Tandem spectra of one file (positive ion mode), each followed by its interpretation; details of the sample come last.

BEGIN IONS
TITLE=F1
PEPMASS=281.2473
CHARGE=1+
83.0857 999 C6H11+
69.0703 947 C5H9+
95.0856 804 C7H11+
97.1013 739 C7H13+
81.0701 733 C6H9+
109.1012 502 C8H13+
133.0649 454
57.0704 434 C4H9+
55.0548 418 C4H7+
245.2269 392 C18H29+ loss of 2 H2O
133.1013 390 C10H13+
147.1171 376 C11H15+
107.0855 336 C8H11+
67.0546 323 C5H7+
123.1168 316 C9H15+
111.1169 315 C8H15+
161.1327 312
135.0806 308 C9H11O+
263.2370 303 C18H31O+ loss of H2O
121.1012 291 C9H13+
71.0859 264 C5H11+
119.0856 260 C9H11+
END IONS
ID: The ion is C18H33O2+. Class: Fatty Acyls. Estimated probability 1.00. tR 682 s.

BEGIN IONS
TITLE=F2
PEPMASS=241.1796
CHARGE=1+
113.0598 999 C6H9O2+
69.0702 830 C5H9+
223.1696 756 C14H23O2+ loss of H2O
163.1483 536 C12H19+ loss of C2H6O3
121.1012 492 C9H13+
95.0856 483 C7H11+
93.0700 478 C7H9+
205.1590 394 C14H21O+ loss of 2 H2O
107.0857 390 C8H11+
81.0701 358 C6H9+
109.1013 350 C8H13+
181.1589 343 C12H21O+ loss of C2H4O2
97.0648 340 C6H9O+
187.1482 334 C14H19+ loss of 3 H2O
87.0442 333 C4H7O2+
241.1778 311 precursor
67.0546 256 C5H7+
177.1639 252 C13H21+ loss of CH2O2 + H2O
149.0963 233
135.1169 229 C10H15+
135.0805 223
109.0762 223
END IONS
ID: The ion is C14H25O3+. Estimated probability 0.99. tR 682 s.

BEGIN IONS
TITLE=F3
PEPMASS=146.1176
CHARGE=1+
146.1176 999 precursor
87.0442 604 C4H7O2+ loss of C3H9N
60.0813 333 C3H10N+ loss of C4H6O2
101.1153 31
END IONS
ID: The ion is C7H16NO2+. Estimated probability 1.00. tR 683 s.

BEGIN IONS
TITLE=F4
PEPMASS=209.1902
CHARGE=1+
191.1797 999 C14H23+ loss of H2O
209.1899 934 precursor
69.0703 858 C5H9+
135.1169 733 C10H15+ loss of C4H10O
95.0856 549 C7H11+
121.1013 537 C9H13+ loss of C5H12O
109.1013 488 C8H13+
81.0702 387 C6H9+
83.0858 376 C6H11+
67.0546 296 C5H7+
107.0855 281 C8H11+
149.1327 273 C11H17+ loss of C3H8O
93.0699 251 C7H9+
55.0548 248 C4H7+
97.1014 241 C7H13+
97.0649 169 C6H9O+
111.1172 167 C8H15+ loss of C6H10O
117.9596 164
57.0704 164 C4H9+
123.1169 129 C9H15+ loss of C5H10O
79.0545 127 C6H7+
71.0859 111 C5H11+
END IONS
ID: The ion is C14H25O+. Estimated probability 1.00. tR 684 s.

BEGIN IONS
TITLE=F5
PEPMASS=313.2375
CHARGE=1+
95.0856 999 C7H11+
81.0701 879 C6H9+
71.0859 751 C5H11+
277.2163 688 C18H29O2+ loss of 2 H2O
57.0704 610 C4H9+
109.1014 523 C8H13+
295.2262 522 C18H31O3+ loss of H2O
69.0703 465 C5H9+
67.0547 430 C5H7+
123.0806 419 C8H11O+
93.0699 389 C7H9+
83.0855 363 C6H11+
121.1012 354 C9H13+
133.1010 335 C10H13+
107.0856 329 C8H11+
79.0546 328 C6H7+
85.1015 323 C6H13+
135.1168 319 C10H15+
119.0856 293 C9H11+
99.0807 293 C6H11O+
105.0701 246 C8H9+
147.1169 240 C11H15+
END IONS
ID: The ion is C18H33O4+. Estimated probability 1.00. tR 685 s.

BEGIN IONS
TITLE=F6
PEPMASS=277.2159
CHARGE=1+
277.2165 999 precursor
93.0701 638 C7H9+
121.1013 566 C9H13+
135.1169 523 C10H15+
107.0856 449 C8H11+
79.0545 402 C6H7+
81.0702 306 C6H9+
149.1326 286 C11H17+
95.0856 271 C7H11+
133.1013 212 C10H13+
67.0547 204 C5H7+
109.1013 173 C8H13+
119.0860 165 C9H11+
69.0701 148 C5H9+
89.0598 127
105.0699 115 C8H9+
147.1168 108 C11H15+
163.1480 108 C12H19+
259.2060 107 C18H27O+ loss of H2O
91.0543 106 C7H7+
161.1326 91 C12H17+
123.1169 77 C9H15+
END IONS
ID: The ion is C18H29O2+. Class: Fatty Acyls. Estimated probability 1.00. tR 686 s.

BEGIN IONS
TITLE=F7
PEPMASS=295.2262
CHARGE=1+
277.2163 999 C18H29O2+ loss of H2O
295.2263 711 precursor
81.0701 684 C6H9+
95.0856 620 C7H11+
67.0547 460 C5H7+
69.0702 350 C5H9+
109.1012 339 C8H13+
57.0704 325 C4H9+
107.0856 310 C8H11+
135.1170 308 C10H15+
123.0804 303 C8H11O+
93.0700 302 C7H9+
83.0857 293 C6H11+
133.1009 279 C10H13+
121.1013 277 C9H13+
119.0858 277 C9H11+
147.1165 257 C11H15+
71.0859 256 C5H11+
79.0544 235 C6H7+
105.0702 216 C8H9+
151.1122 216 C10H15O+
97.1011 213 C7H13+
END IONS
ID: The ion is C18H31O3+. Estimated probability 1.00. tR 687 s.

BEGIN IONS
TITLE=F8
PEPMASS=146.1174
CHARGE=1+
146.1177 999 precursor
87.0442 642 C4H7O2+ loss of C3H9N
60.0813 372 C3H10N+ loss of C4H6O2
101.1155 26
END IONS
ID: The ion is C7H16NO2+. Estimated probability 1.00. tR 688 s.

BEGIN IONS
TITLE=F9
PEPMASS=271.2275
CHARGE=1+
95.0856 999 C7H11+
69.0703 942 C5H9+
217.1954 813 C16H25+ loss of 3 H2O
81.0702 762 C6H9+
97.1014 729 C7H13+
83.0858 669 C6H11+
235.2057 609 C16H27O+ loss of 2 H2O
109.1013 464 C8H13+
133.1012 455 C10H13+
111.1169 390 C8H15+
161.1328 377
123.1168 342 C9H15+
55.0548 339 C4H7+
67.0546 337 C5H7+
135.1168 332 C10H15+
147.1169 312
121.1013 312 C9H13+
137.1328 268 C10H17+
119.0856 246
57.0705 236 C4H9+
151.1478 204
107.0856 185 C8H11+
END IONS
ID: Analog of 8-hydroxy-8-(3-octyloxiran-2-yl)octanoic acid (CCCCCCCCC1OC1C(O)CCCCCCC(=O)O); mass difference -44.0262, -C2H4O. 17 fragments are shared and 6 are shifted. That gives C16H30O3 ([M+H]+). Treat the relationship as a lead only. tR 690 s.

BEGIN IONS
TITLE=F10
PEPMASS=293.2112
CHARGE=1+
151.1120 999 C10H15O+
293.2112 778 precursor
275.2012 475 C18H27O2+ loss of H2O
95.0493 348 C6H7O+
163.1120 295 C11H15O+
81.0702 245 C6H9+
95.0856 218 C7H11+
237.1125 180
223.1339 177 C13H19O3+ loss of C5H10
71.0861 158 C5H11+
149.0965 155 C10H13O+
67.0546 146 C5H7+
177.1284 135 C12H17O+
119.0862 134 C9H11+
93.0704 133 C7H9+
107.0861 131 C8H11+
109.1018 117 C8H13+
147.1176 109 C11H15+
79.0547 105 C6H7+
99.0810 104 C6H11O+
159.1179 97 C12H15+
133.1019 92 C10H13+
END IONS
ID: The ion is C18H29O3+. Estimated probability 1.00. tR 691 s.

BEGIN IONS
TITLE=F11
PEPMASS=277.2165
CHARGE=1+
277.2166 999 precursor
93.0701 837 C7H9+
121.1014 724 C9H13+
135.1169 709 C10H15+
107.0856 554 C8H11+
79.0545 469 C6H7+
81.0702 412 C6H9+
95.0857 400 C7H11+
149.1327 308 C11H17+
67.0547 235 C5H7+
109.1013 216 C8H13+
119.0855 205 C9H11+
133.1017 198 C10H13+
147.1170 171 C11H15+
69.0703 164 C5H9+
91.0543 134 C7H7+
163.1479 124 C12H19+
55.0548 116 C4H7+
105.0701 106 C8H9+
161.1328 106 C12H17+
123.1168 104 C9H15+
83.0858 94 C6H11+
END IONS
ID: The ion is C18H29O2+. Estimated probability 1.00. tR 692 s.

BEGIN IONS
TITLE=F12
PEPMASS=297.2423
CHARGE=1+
279.2324 999 C18H31O2+ loss of H2O
95.0857 832 C7H11+
81.0701 827 C6H9+
121.1014 508 C9H13+
67.0547 507 C5H7+
109.1013 438 C8H13+
57.0704 376 C4H9+
135.1170 351 C10H15+
71.0859 312 C5H11+
69.0702 292 C5H9+
261.2221 286 C18H29O+ loss of 2 H2O
107.0857 269 C8H11+
123.1170 245 C9H15+
93.0700 225 C7H9+
83.0857 213 C6H11+
85.1014 187 C6H13+
155.1432 171 C10H19O+
79.0545 168 C6H7+
137.1328 166 C10H17+
97.1014 164 C7H13+
243.2102 146 C18H27+ loss of 3 H2O
149.1329 134 C11H17+
END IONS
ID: The ion is C18H33O3+. Estimated probability 1.00. tR 693 s.

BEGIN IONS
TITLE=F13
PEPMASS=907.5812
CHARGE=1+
313.2742 999 C19H37O3+
62.0608 172 C2H8NO+
436.2866 162 C28H38NO3+
454.2985 118
282.2806 84 C18H36NO+
313.3084 73
358.3480 65 C25H44N+
839.7619 63
155.0108 53 C3H8O5P+
561.3099 52
767.2846 51
198.0517 49
203.0247 45
234.1107 44
END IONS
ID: The ion is C42H89N2O14P2+. Estimated probability 0.99. tR 693 s.

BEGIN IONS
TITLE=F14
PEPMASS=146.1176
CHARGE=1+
146.1177 999 precursor
87.0442 596 C4H7O2+ loss of C3H9N
60.0813 381 C3H10N+ loss of C4H6O2
101.1156 21
END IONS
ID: The ion is C7H16NO2+. Estimated probability 1.00. tR 694 s.

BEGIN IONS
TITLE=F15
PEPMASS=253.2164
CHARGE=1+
217.1954 999 C16H25+ loss of 2 H2O
95.0857 787 C7H11+
69.0703 704 C5H9+
81.0701 685 C6H9+
97.1014 596 C7H13+
235.2056 591 C16H27O+ loss of H2O
83.0858 507 C6H11+
193.1953 464 C14H25+ loss of C2H4O2
133.1015 440 C10H13+
109.1013 426 C8H13+
67.0547 392 C5H7+
123.1169 371 C9H15+
147.1172 368
111.1171 347 C8H15+
57.0705 320 C4H9+
135.1169 316 C10H15+
121.1013 302 C9H13+
119.0856 295 C9H11+
161.1331 266
55.0548 251 C4H7+
93.0699 221 C7H9+
107.0856 221 C8H11+
END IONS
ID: The ion is C16H29O2+. Estimated probability 1.00. tR 696 s.

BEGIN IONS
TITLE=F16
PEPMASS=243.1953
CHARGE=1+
197.1902 999 C13H25O+ loss of CH2O2
189.1635 176 C14H21+ loss of 3 H2O
95.0857 175 C7H11+
225.1852 169 C14H25O2+ loss of H2O
109.1014 164 C8H13+
81.0701 158 C6H9+
71.0494 105 C4H7O+
69.0703 98 C5H9+
207.1742 86 C14H23O+ loss of 2 H2O
83.0857 79 C6H11+
123.1169 78 C9H15+
67.0546 59 C5H7+
97.1014 54 C7H13+
147.1171 46 C11H15+ loss of C3H12O3
111.1169 45 C8H15+
71.0859 44 C5H11+
133.1013 41 C10H13+
55.0548 39
119.0858 34
97.0650 34
165.1637 34
57.0704 33
END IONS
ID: Likely formula C14H26O3 ([M+H]+, ion C14H27O3+). Estimated probability 0.85. tR 698 s.
Chance of each structure for C14H26O3 [M+H]+: 13-keto myristic acid, CC(=O)CCCCCCCCCCCC(=O)O, p=11% | none of these, p=89%

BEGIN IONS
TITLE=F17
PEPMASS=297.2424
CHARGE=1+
279.2316 999 C18H31O2+ loss of H2O
95.0857 847 C7H11+
81.0701 770 C6H9+
109.1013 475 C8H13+
71.0858 406 C5H11+
57.0704 395 C4H9+
121.1013 372 C9H13+
67.0547 349 C5H7+
135.1168 283 C10H15+
93.0702 274 C7H9+
107.0857 265 C8H11+
85.1017 254 C6H13+
69.0706 245 C5H9+
238.2261 243
83.0860 241 C6H11+
220.2153 239
261.2232 235
123.1172 223 C9H15+
155.1439 210 C10H19O+
137.1330 158 C10H17+
97.1018 157 C7H13+
149.1331 156 C11H17+
END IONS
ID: The ion is C18H33O3+. Estimated probability 1.00. tR 698 s.

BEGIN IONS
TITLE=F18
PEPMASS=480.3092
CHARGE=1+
339.2899 999 C21H39O3+
62.0605 357 C2H8NO+
95.0857 116 C7H11+
308.2952 114 C20H38NO+
81.0701 106 C6H9+
155.0105 100 C3H8O5P+
69.0703 94 C5H9+
83.0858 88 C6H11+
109.1014 65 C8H13+
67.0547 61 C5H7+
97.1013 60 C7H13+
265.2525 52 C18H33O+
121.1014 40
55.0548 37
135.1171 32
END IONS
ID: lysophosphatidylethanolamine; LPE 18:1; C23H46NO7P; [M+H]+. The chain is known only by its carbons and double bonds. tR 699 s.

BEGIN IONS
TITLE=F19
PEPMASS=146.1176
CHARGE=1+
146.1177 999 precursor
87.0443 638 C4H7O2+ loss of C3H9N
60.0813 351 C3H10N+ loss of C4H6O2
101.1154 21
END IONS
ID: The ion is C7H16NO2+. Estimated probability 1.00. tR 699 s.

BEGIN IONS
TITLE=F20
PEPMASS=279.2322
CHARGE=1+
95.0857 999 C7H11+
81.0702 966 C6H9+
67.0547 622 C5H7+
279.2322 392 precursor
109.1013 391 C8H13+
123.1169 230 C9H15+
137.1326 179 C10H17+
173.1327 117
121.1013 109 C9H13+
107.0857 92 C8H11+
135.1168 90 C10H15+
69.0703 87 C5H9+
93.0701 78 C7H9+
149.1328 72 C11H17+
83.0858 66 C6H11+
131.0858 66 C10H11+
79.0545 63 C6H7+
151.1483 62 C11H19+
159.1171 59
261.2217 58 C18H29O+ loss of H2O
209.1543 56 C13H21O2+ loss of C5H10
243.2104 49 C18H27+ loss of 2 H2O
END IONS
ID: The ion is C18H31O2+. Estimated probability 1.00. tR 702 s.

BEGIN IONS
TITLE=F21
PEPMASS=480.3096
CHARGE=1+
339.2898 999 C21H39O3+
62.0606 268 C2H8NO+
95.0857 119 C7H11+
308.2956 118 C20H38NO+
104.1071 86
86.0962 79
155.0105 70 C3H8O5P+
97.1015 66 C7H13+
109.1013 61 C8H13+
69.0703 58 C5H9+
81.0701 58 C6H9+
67.0546 48 C5H7+
93.0699 48 C7H9+
55.0548 43 C4H7+
184.0735 42
193.8662 40
420.3743 40
121.1013 38
124.0155 36
222.1752 36
216.0643 35
91.8906 35
END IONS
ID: Level 3: LPE 18:1 | C23H46NO7P | [M+H]+. tR 704 s.

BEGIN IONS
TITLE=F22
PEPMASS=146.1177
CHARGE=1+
146.1178 999 precursor
87.0443 616 C4H7O2+ loss of C3H9N
60.0813 332 C3H10N+ loss of C4H6O2
101.1157 27
END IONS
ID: The ion is C7H16NO2+. Estimated probability 1.00. tR 705 s.

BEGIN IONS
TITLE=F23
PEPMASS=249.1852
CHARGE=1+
249.1852 999 precursor
193.1225 560 C12H17O2+ loss of C4H8
57.0704 126 C4H9+
137.0600 83 C8H9O2+
END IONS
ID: The ion is C16H25O2+. Estimated probability 1.00. tR 705 s.

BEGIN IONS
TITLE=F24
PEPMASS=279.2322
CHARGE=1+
81.0701 999 C6H9+
95.0857 994 C7H11+
67.0547 685 C5H7+
279.2321 452 precursor
109.1014 363 C8H13+
123.1169 228 C9H15+
137.1327 192 C10H17+
173.1328 129
107.0857 112 C8H11+
93.0701 110 C7H9+
135.1168 103 C10H15+
121.1013 98 C9H13+
69.0703 78 C5H9+
209.1546 77 C13H21O2+ loss of C5H10
151.1482 77 C11H19+
131.0857 72 C10H11+
149.1327 64 C11H17+
177.1274 63 C12H17O+
187.1483 60
83.0857 58 C6H11+
147.1168 58 C11H15+
159.1175 57
END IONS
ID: The ion is C18H31O2+. Estimated probability 1.00. tR 707 s.

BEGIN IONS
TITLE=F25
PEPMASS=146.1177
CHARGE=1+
146.1177 999 precursor
87.0443 593 C4H7O2+ loss of C3H9N
60.0813 376 C3H10N+ loss of C4H6O2
101.1159 21
END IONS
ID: The ion is C7H16NO2+. Estimated probability 1.00. tR 710 s.

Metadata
Source given for the study: 818|Bacteroides thetaiotaomicron
Instrument: Q Exactive
This injection: medium: PSB; time: 72 h; treatment: Beef extract; extract: C18 SPE, methanol-water (1:1); method: C18 reverse phase, positive mode, Q Exactive
Dataset: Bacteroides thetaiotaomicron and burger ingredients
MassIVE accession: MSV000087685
